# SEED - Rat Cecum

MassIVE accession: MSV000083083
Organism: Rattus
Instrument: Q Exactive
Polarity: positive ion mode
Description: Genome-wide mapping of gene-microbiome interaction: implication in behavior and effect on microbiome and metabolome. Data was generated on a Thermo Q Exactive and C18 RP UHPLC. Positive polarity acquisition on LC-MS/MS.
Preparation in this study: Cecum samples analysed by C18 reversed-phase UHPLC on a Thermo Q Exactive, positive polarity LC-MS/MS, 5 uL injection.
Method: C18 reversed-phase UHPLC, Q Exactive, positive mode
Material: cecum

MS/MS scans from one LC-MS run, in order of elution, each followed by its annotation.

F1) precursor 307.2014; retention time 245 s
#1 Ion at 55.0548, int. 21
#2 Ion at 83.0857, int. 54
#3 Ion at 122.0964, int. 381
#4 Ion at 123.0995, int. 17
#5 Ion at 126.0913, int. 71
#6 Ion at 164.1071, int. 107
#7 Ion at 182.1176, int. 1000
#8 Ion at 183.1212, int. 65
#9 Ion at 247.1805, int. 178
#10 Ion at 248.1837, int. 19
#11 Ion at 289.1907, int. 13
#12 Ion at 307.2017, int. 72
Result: Tentative composition C17H27N2O3+.
Peak formulas, by exact mass: 307.2017 precursor; 247.1805 C15H23N2O+ (C2H4O2 lost); 182.1176 C10H16NO2+; 164.1071 C10H14NO+; 126.0913 C7H12NO+; 122.0964 C8H12N+; 83.0857 C6H11+

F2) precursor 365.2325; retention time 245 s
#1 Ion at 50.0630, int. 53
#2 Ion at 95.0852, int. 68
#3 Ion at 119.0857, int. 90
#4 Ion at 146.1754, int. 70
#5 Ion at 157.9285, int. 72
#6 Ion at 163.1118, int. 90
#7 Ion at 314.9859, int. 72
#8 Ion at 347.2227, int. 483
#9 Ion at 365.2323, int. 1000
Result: Tentative composition C21H33O5+.
Peak formulas, by exact mass: 365.2323 precursor; 347.2227 C21H31O4+ (H2O lost); 163.1118 C11H15O+; 119.0857 C9H11+; 95.0852 C7H11+
Ranked candidates for C21H32O5 [M+H]+: CC1(C2CCC3(C)C(CCC34OCCO4)C2C=O)CC2CCC1C(O)O2 0.11; CCC(C)C(=O)C1=C(O)C(O)(C(=O)CCC(C)C)C(CC=C(C)C)C1=O 0.04; something else 0.85

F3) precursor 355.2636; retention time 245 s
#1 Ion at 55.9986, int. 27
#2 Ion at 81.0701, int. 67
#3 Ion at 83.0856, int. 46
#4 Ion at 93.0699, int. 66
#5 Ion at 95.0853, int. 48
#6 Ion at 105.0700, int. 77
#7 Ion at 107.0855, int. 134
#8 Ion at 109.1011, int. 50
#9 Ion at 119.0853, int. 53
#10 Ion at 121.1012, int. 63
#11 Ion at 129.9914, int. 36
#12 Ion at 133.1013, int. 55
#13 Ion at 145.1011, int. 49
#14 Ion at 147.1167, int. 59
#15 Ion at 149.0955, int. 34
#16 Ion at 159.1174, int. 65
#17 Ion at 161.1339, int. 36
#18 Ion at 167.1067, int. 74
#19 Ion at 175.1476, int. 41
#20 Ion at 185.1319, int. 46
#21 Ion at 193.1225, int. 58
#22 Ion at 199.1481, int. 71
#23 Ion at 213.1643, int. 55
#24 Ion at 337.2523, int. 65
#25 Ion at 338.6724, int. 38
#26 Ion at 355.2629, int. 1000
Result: The ion is C24H35O2+. Class: Steroids and steroid derivatives.
Peak formulas, by exact mass: 355.2629 precursor; 337.2523 C24H33O+ (H2O lost); 213.1643 C16H21+; 199.1481 C15H19+; 193.1225 C12H17O2+; 185.1319 C14H17+; 175.1476 C13H19+; 167.1067 C10H15O2+; 159.1174 C12H15+; 149.0955 C10H13O+; 147.1167 C11H15+; 145.1011 C11H13+; 133.1013 C10H13+; 121.1012 C9H13+; 119.0853 C9H11+; 109.1011 C8H13+; 107.0855 C8H11+; 105.0700 C8H9+; 95.0853 C7H11+; 93.0699 C7H9+; 83.0856 C6H11+; 81.0701 C6H9+
